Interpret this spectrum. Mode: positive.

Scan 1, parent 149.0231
m/z 65.0395, 3 C5H5+ loss of C3O3; 92.0122, 3; 93.0338, 3 C6H5O+ loss of C2O2; 99.9966, 2; 101.8525, 3; 121.0285, 18 C7H5O2+ loss of CO; 121.0398, 4; 121.0839, 4; 131.0686, 7; 149.0233, 100 C8H5O3+ (precursor)
Annotation: The ion is C8H5O3+. Confidence 0.99. RT = 13.8 min

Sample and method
Acquired on: Q Exactive
Run details: method: iterative inclusion list acquisition; material: sewage sludge
Data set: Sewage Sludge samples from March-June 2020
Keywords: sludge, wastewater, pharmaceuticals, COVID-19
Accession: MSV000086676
